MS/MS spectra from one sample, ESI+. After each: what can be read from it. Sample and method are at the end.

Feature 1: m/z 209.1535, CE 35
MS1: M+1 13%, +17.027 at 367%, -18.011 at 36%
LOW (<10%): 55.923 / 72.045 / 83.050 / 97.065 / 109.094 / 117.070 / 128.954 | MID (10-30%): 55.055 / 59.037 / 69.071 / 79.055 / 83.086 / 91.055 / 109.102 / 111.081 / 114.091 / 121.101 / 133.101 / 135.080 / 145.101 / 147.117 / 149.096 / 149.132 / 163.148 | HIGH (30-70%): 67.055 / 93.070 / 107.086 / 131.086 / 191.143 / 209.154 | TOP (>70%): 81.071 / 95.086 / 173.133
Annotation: The ion is C13H21O2+. Confidence 1.00. RT = 1.8 min.
Annotated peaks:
55.055: C4H7+
67.055: C5H7+
69.071: C5H9+
79.055: C6H7+
81.071: C6H9+
83.050: C5H7O+
83.086: C6H11+
91.055: C7H7+
93.070: C7H9+
95.086: C7H11+
97.065: C6H9O+
107.086: C8H11+
109.102: C8H13+
111.081: C7H11O+ (C6H10O lost)
121.101: C9H13+ (C4H8O2 lost)
131.086: C10H11+ (C3H10O2 lost)
133.101: C10H13+ (C3H8O2 lost)
135.080: C9H11O+ (C4H10O lost)
145.101: C11H13+ (C2H8O2 lost)
147.117: C11H15+ (C2H6O2 lost)
149.096: C10H13O+ (C3H8O lost)
149.132: C11H17+ (C2H4O2 lost)
163.148: C12H19+ (CH2O2 lost)
173.133: C13H17+ (2 H2O lost)
191.143: C13H19O+ (H2O lost)
209.154: precursor

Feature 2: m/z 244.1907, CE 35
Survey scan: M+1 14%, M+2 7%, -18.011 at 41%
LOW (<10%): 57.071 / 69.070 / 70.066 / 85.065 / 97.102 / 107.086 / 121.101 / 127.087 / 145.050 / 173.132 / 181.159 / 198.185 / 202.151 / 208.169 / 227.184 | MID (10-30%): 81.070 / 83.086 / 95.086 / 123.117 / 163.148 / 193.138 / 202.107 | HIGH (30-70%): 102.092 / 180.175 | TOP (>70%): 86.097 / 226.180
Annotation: The ion is C13H26NO3+. Confidence 0.99. RT = 2.1 min.
Annotated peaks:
57.071: C4H9+
69.070: C5H9+
70.066: C4H8N+
81.070: C6H9+
83.086: C6H11+
85.065: C5H9O+
86.097: C5H12N+
95.086: C7H11+
97.102: C7H13+
102.092: C5H12NO+
107.086: C8H11+
121.101: C9H13+
123.117: C9H15+
163.148: C12H19+ (CH7NO3 lost)
173.132: C13H17+ (H9NO3 lost)
180.175: C12H22N+ (CH2O2 + H2O lost)
181.159: C12H21O+ (CH5NO2 lost)
198.185: C12H24NO+ (CH2O2 lost)
208.169: C13H22NO+ (2 H2O lost)
226.180: C13H24NO2+ (H2O lost)

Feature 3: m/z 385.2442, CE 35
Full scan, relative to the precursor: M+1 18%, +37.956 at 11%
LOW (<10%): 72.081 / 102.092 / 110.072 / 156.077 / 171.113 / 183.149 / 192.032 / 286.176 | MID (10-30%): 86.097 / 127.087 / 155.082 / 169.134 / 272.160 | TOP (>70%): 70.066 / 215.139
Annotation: Likely formula C18H32N4O5 ([M+H]+, ion C18H33N4O5+). Likely class: Polypeptides. Confidence 0.97. RT = 2.1 min.
Annotated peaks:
70.066: C4H8N+
72.081: C4H10N+
86.097: C5H12N+
102.092: C5H12NO+
110.072: C5H8N3+
127.087: C6H11N2O+
155.082: C7H11N2O2+
156.077: C6H10N3O2+
169.134: C9H17N2O+
171.113: C8H15N2O2+
183.149: C10H19N2O+
215.139: C10H19N2O3+
272.160: C12H22N3O4+
286.176: C13H24N3O4+ (C5H9NO lost)
Ranked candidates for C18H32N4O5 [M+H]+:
CC(C)CC(N)C(=O)NCC(=O)N1CCCC1C(=O)NC(C(=O)O)C(C)C (in silico): 11%
CCC(C)C(N)C(=O)NCC(=O)N1CCCC1C(=O)NC(C(=O)O)C(C)C (in silico): 9%
something else: 80%

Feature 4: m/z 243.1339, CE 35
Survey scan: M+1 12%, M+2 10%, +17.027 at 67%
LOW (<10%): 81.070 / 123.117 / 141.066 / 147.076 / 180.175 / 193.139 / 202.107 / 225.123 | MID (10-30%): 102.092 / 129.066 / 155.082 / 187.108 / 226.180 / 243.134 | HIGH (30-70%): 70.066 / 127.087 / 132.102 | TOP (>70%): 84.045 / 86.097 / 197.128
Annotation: The ion is C11H19N2O4+. Confidence 1.00. RT = 2.1 min.
Annotated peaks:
70.066: C4H8N+
81.070: C6H9+
84.045: C4H6NO+
86.097: C5H12N+
102.092: C5H12NO+
123.117: C9H15+
127.087: C6H11N2O+
129.066: C5H9N2O2+
132.102: C6H14NO2+
141.066: C6H9N2O2+
147.076: C5H11N2O3+ (C6H8O lost)
155.082: C7H11N2O2+ (C4H8O2 lost)
187.108: C8H15N2O3+ (C3H4O lost)
197.128: C10H17N2O2+ (CH2O2 lost)
202.107: C9H16NO4+ (C2H3N lost)
225.123: C11H17N2O3+ (H2O lost)
243.134: precursor
Ranked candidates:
Pyroglutamylleucine, CC(C)CC(NC(=O)C1CCC(=O)N1)C(=O)O as [M+H]+: 22%
CC(C)CC1NC(=O)C(CCC(=O)O)NC1=O as [M+H]+: 11%
Glu-Leu, CC(C)CC(NC(=O)C(N)CCC(=O)O)C(=O)O as [M+H-H2O]+: 6%
PyroglutamylIsoleucine, CCC(C)C(NC(=O)C1CCC(=O)N1)C(=O)O as [M+H]+: 4%
something else: 57%

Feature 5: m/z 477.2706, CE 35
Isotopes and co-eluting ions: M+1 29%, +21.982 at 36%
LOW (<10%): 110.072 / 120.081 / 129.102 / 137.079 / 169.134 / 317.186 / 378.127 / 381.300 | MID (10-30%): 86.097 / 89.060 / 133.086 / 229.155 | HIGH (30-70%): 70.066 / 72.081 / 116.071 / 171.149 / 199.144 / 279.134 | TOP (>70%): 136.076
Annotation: Likely formula C24H36N4O6 ([M+H]+, ion C24H37N4O6+). Likely class: Polypeptides. Confidence 0.97. RT = 2.1 min.
Annotated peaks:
70.066: C4H8N+
72.081: C4H10N+
86.097: C5H12N+
110.072: C5H8N3+
116.071: C5H10NO2+
120.081: C8H10N+
129.102: C6H13N2O+
136.076: C8H10NO+
169.134: C9H17N2O+
171.149: C9H19N2O+
199.144: C10H19N2O2+
229.155: C11H21N2O3+
279.134: C14H19N2O4+
317.186: C18H25N2O3+
Ranked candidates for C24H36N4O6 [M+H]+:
CC(C)C(N)C(=O)NC(C(=O)NC(Cc1ccc(O)cc1)C(=O)N1CCCC1C(=O)O)C(C)C (in silico): 19%
something else: 81%

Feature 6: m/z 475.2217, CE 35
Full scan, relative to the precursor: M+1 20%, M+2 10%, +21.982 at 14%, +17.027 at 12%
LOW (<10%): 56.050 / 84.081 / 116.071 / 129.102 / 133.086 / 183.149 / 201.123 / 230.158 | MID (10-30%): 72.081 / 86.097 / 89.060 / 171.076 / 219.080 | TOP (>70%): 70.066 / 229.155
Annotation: Likely formula C20H34N4O7S ([M+H]+, ion C20H35N4O7S+). Confidence 0.95. RT = 2.1 min.
Annotated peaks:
56.050: C3H6N+
70.066: C4H8N+
72.081: C4H10N+
84.081: C5H10N+
86.097: C5H12N+
89.060: C4H9O2+
116.071: C5H10NO2+
129.102: C6H13N2O+
133.086: C6H13O3+
171.076: C7H11N2O3+
183.149: C10H19N2O+
201.123: C9H17N2O3+
219.080: C8H15N2O3S+
229.155: C11H21N2O3+
Ranked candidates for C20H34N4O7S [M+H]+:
CCC(C)C(NC(=O)C1CCCN1C(=O)C(CCSC)NC(=O)C(N)CC(=O)O)C(=O)O (in silico): 8%
CSCCC(NC(=O)C(N)CC(=O)O)C(=O)N1CCCC1C(=O)NC(CC(C)C)C(=O)O (in silico): 4%
something else: 88%

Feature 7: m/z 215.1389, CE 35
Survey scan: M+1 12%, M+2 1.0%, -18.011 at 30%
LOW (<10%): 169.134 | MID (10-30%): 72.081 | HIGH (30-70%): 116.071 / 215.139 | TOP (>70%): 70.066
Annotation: The ion is C10H19N2O3+. Likely class: Carboxylic acids and derivatives. Confidence 1.00. RT = 2.2 min.
Annotated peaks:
70.066: C4H8N+
72.081: C4H10N+
116.071: C5H10NO2+ (C5H9NO lost)
169.134: C9H17N2O+ (CH2O2 lost)
215.139: precursor

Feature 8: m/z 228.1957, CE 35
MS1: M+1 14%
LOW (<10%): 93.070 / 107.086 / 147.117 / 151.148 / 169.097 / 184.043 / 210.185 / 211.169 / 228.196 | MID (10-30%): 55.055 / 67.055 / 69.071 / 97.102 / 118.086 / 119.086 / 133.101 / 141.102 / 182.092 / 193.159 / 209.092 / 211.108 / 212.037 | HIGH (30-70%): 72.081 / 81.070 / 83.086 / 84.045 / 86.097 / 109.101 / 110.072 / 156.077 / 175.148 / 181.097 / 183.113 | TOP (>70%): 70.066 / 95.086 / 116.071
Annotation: The ion is C13H26NO2+. Confidence 0.99. RT = 2.2 min.
Annotated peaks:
55.055: C4H7+
67.055: C5H7+
69.071: C5H9+
70.066: C4H8N+
72.081: C4H10N+
81.070: C6H9+
83.086: C6H11+
84.045: C4H6NO+
86.097: C5H12N+
93.070: C7H9+
95.086: C7H11+
97.102: C7H13+
107.086: C8H11+
109.101: C8H13+
116.071: C5H10NO2+
118.086: C5H12NO2+
119.086: C9H11+
133.101: C10H13+ (C3H13NO2 lost)
147.117: C11H15+ (C2H11NO2 lost)
151.148: C11H19+ (C2H7NO2 lost)
175.148: C13H19+ (2 H2O + NH3 lost)
193.159: C13H21O+ (H2O + NH3 lost)
210.185: C13H24NO+ (H2O lost)
211.169: C13H23O2+ (NH3 lost)
228.196: precursor

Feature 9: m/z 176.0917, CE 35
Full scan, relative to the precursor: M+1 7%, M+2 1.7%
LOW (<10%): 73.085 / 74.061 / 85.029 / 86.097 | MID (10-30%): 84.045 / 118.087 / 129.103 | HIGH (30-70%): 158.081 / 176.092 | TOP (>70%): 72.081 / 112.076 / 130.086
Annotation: The ion is C7H14NO4+. Confidence 1.00. RT = 2.2 min.
Annotated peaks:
72.081: C4H10N+
74.061: C3H8NO+
84.045: C4H6NO+ (C3H8O3 lost)
85.029: C4H5O2+ (C3H9NO2 lost)
86.097: C5H12N+ (C2H2O4 lost)
112.076: C6H10NO+ (CH2O2 + H2O lost)
118.087: C5H12NO2+ (C2H2O2 lost)
130.086: C6H12NO2+ (CH2O2 lost)
158.081: C7H12NO3+ (H2O lost)
176.092: precursor

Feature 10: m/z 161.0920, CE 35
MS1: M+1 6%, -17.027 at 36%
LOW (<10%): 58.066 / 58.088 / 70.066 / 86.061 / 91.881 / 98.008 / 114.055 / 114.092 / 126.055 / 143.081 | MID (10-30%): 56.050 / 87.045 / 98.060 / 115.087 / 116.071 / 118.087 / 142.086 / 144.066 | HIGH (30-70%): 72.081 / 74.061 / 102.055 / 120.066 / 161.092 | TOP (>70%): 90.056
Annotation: The ion is C6H13N2O3+. Likely class: Carboxylic acids and derivatives. Confidence 1.00. RT = 2.3 min.
Annotated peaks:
56.050: C3H6N+
58.066: C3H8N+
70.066: C4H8N+ (C2H5NO3 lost)
72.081: C4H10N+ (C2H3NO3 lost)
74.061: C3H8NO+ (C3H5NO2 lost)
86.061: C4H8NO+ (C2H5NO2 lost)
87.045: C4H7O2+ (C2H6N2O lost)
90.056: C3H8NO2+ (C3H5NO lost)
98.060: C5H8NO+ (CH5NO2 lost)
102.055: C4H8NO2+ (C2H5NO lost)
114.055: C5H8NO2+ (CH5NO lost)
115.087: C5H11N2O+ (CH2O2 lost)
116.071: C5H10NO2+ (CH3NO lost)
118.087: C5H12NO2+ (HNCO lost)
120.066: C4H10NO3+ (C2H3N lost)
126.055: C6H8NO2+ (H2O + NH3 lost)
143.081: C6H11N2O2+ (H2O lost)
144.066: C6H10NO3+ (NH3 lost)
161.092: precursor

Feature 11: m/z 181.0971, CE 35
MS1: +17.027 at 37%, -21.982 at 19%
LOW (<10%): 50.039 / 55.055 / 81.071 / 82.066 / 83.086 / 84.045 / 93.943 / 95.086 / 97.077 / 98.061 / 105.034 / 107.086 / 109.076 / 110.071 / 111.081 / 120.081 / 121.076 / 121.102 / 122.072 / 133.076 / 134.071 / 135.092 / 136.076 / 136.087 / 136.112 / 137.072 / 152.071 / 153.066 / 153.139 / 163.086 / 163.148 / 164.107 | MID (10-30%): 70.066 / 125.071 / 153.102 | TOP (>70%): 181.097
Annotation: The ion is C9H13N2O2+. Confidence 0.95. RT = 2.4 min.
Annotated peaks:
55.055: C4H7+
70.066: C4H8N+
81.071: C6H9+
82.066: C5H8N+ (C4H5NO2 lost)
83.086: C6H11+ (C3H2N2O2 lost)
84.045: C4H6NO+ (C5H7NO lost)
95.086: C7H11+ (C2H2N2O2 lost)
97.077: C5H9N2+ (C4H4O2 lost)
98.061: C5H8NO+ (C4H5NO lost)
105.034: C7H5O+ (C2H8N2O lost)
107.086: C8H11+ (CH2N2O2 lost)
109.076: C6H9N2+ (C3H4O2 lost)
111.081: C7H11O+ (C2H2N2O lost)
120.081: C8H10N+ (CH3NO2 lost)
121.076: C7H9N2+ (C2H4O2 lost)
125.071: C6H9N2O+ (C3H4O lost)
133.076: C8H9N2+ (CH4O2 lost)
135.092: C8H11N2+ (CH2O2 lost)
136.076: C8H10NO+ (CH3NO lost)
137.072: C7H9N2O+ (C2H4O lost)
152.071: C8H10NO2+ (CH3N lost)
153.066: C7H9N2O2+ (C2H4 lost)
153.102: C8H13N2O+ (CO lost)
163.086: C9H11N2O+ (H2O lost)
181.097: precursor

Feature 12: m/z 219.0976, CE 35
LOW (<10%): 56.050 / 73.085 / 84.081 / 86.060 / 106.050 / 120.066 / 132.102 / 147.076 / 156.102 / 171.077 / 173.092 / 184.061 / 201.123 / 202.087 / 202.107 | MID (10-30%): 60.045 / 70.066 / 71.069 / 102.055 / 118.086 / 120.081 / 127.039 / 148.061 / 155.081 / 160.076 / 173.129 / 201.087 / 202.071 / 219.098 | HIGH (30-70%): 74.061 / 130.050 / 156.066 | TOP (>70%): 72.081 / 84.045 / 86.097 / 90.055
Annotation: Likely formula C8H14N2O5 ([M+H]+, ion C8H15N2O5+). Confidence 0.96. RT = 2.4 min.
Annotated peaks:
56.050: C3H6N+
60.045: C2H6NO+
70.066: C4H8N+
72.081: C4H10N+
74.061: C3H8NO+
84.045: C4H6NO+
84.081: C5H10N+
86.060: C4H8NO+
86.097: C5H12N+
90.055: C3H8NO2+
102.055: C4H8NO2+
106.050: C3H8NO3+
118.086: C5H12NO2+
120.066: C4H10NO3+ (C4H5NO2 lost)
127.039: C6H7O3+ (C2H8N2O2 lost)
130.050: C5H8NO3+ (C3H7NO2 lost)
132.102: C6H14NO2+ (C2HNO3 lost)
147.076: C5H11N2O3+ (C3H4O2 lost)
148.061: C5H10NO4+ (C3H5NO lost)
155.081: C7H11N2O2+ (CH2O2 + H2O lost)
156.066: C7H10NO3+ (CH5NO2 lost)
171.077: C7H11N2O3+ (CH4O2 lost)
173.092: C7H13N2O3+ (CH2O2 lost)
184.061: C8H10NO4+ (H2O + NH3 lost)
201.087: C8H13N2O4+ (H2O lost)
202.071: C8H12NO5+ (NH3 lost)
219.098: precursor
Ranked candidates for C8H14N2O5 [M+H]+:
CC(NC(=O)CCC(N)C(=O)O)C(=O)O: 10%
something else: 90%

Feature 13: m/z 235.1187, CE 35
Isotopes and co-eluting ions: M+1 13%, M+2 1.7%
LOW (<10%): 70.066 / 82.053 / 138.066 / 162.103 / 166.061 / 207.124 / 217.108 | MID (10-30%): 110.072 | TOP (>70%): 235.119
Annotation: Neutral formula C11H14N4O2 ([M+H]+); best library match Cyclo(his-pro), SMILES O=C1NC(Cc2cnc[nH]2)C(=O)N2CCCC12. RT = 2.4 min.
Annotated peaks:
70.066: C4H8N+
110.072: C5H8N3+
138.066: C6H8N3O+ (C5H7NO lost)
162.103: C9H12N3+ (C2H3NO2 lost)
166.061: C7H8N3O2+ (C4H7N lost)
207.124: C10H15N4O+ (CO lost)
217.108: C11H13N4O+ (H2O lost)
235.119: precursor

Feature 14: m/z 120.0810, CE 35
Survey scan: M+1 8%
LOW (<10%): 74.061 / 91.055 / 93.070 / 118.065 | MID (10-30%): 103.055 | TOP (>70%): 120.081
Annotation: The ion is C8H10N+. Possibly formed in the source. Confidence 1.00. Co-elutes with scan 12, which gives this ion as a fragment: possibly formed in the source. RT = 2.5 min.
Annotated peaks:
91.055: C7H7+ (CH3N lost)
93.070: C7H9+ (HCN lost)
103.055: C8H7+ (NH3 lost)
120.081: precursor

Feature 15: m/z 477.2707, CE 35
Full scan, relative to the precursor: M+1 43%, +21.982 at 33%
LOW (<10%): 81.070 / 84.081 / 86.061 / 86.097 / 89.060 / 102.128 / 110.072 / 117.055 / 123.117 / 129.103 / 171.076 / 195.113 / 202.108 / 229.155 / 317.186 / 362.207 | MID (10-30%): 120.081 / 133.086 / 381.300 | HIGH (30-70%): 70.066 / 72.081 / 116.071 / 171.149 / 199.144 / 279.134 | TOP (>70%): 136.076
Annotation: Likely formula C24H36N4O6 ([M+H]+, ion C24H37N4O6+). Likely class: Polypeptides. Confidence 0.95. RT = 2.5 min.
Annotated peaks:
70.066: C4H8N+
72.081: C4H10N+
81.070: C6H9+
84.081: C5H10N+
86.061: C4H8NO+
86.097: C5H12N+
102.128: C6H16N+
110.072: C5H8N3+
116.071: C5H10NO2+
117.055: C5H9O3+
120.081: C8H10N+
123.117: C9H15+
129.103: C6H13N2O+
136.076: C8H10NO+
171.076: C7H11N2O3+
171.149: C9H19N2O+
195.113: C10H15N2O2+
199.144: C10H19N2O2+
202.108: C9H16NO4+
229.155: C11H21N2O3+
279.134: C14H19N2O4+
317.186: C18H25N2O3+
Ranked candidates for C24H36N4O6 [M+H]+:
CC(C)C(N)C(=O)NC(C(=O)NC(Cc1ccc(O)cc1)C(=O)N1CCCC1C(=O)O)C(C)C (in silico): 19%
something else: 81%

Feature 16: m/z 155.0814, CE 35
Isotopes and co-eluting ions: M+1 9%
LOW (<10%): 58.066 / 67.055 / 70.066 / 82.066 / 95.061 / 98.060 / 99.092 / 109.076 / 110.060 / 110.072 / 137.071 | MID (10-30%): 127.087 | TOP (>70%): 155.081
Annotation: The ion is C7H11N2O2+. Likely class: Carboxylic acids and derivatives. Possibly formed in the source. Confidence 1.00. RT = 2.5 min.
Annotated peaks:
58.066: C3H8N+ (C4H3NO2 lost)
67.055: C5H7+ (C2H4N2O2 lost)
70.066: C4H8N+ (C3H3NO2 lost)
82.066: C5H8N+ (C2H3NO2 lost)
95.061: C5H7N2+ (C2H4O2 lost)
98.060: C5H8NO+ (C2H3NO lost)
99.092: C5H11N2+ (C2O2 lost)
109.076: C6H9N2+ (CH2O2 lost)
110.060: C6H8NO+ (CH3NO lost)
127.087: C6H11N2O+ (CO lost)
137.071: C7H9N2O+ (H2O lost)
155.081: precursor

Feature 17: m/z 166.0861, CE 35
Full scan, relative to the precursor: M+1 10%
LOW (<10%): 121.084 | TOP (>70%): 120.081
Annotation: Neutral formula C9H11NO2 ([M+H]+); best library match Phenylalanine, SMILES C(N)(Cc1ccccc1)C(=O)O. RT = 2.5 min.
Annotated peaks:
120.081: C8H10N+ (CH2O2 lost)

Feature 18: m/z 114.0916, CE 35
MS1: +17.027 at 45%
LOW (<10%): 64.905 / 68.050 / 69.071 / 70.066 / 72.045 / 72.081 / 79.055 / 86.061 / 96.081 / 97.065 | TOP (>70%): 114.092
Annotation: The ion is C6H12NO+. Confidence 1.00. RT = 2.5 min.
Annotated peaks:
68.050: C4H6N+ (C2H6O lost)
69.071: C5H9+ (CH3NO lost)
70.066: C4H8N+ (C2H4O lost)
72.045: C3H6NO+ (C3H6 lost)
72.081: C4H10N+ (C2H2O lost)
79.055: C6H7+ (H2O + NH3 lost)
86.061: C4H8NO+ (C2H4 lost)
96.081: C6H10N+ (H2O lost)
97.065: C6H9O+ (NH3 lost)
114.092: precursor

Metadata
Organism: Bacteroides thetaiotaomicron
Instrument: Thermo Q-Exactive HF
Preparation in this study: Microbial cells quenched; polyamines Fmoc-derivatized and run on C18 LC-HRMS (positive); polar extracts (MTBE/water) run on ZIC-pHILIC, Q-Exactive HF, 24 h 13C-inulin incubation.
This injection: time: 24 h; strain: ATCC 29148; treatment: 13C-labelled inulin tracer; material: microbial cells; method: HILIC-HRMS
Title: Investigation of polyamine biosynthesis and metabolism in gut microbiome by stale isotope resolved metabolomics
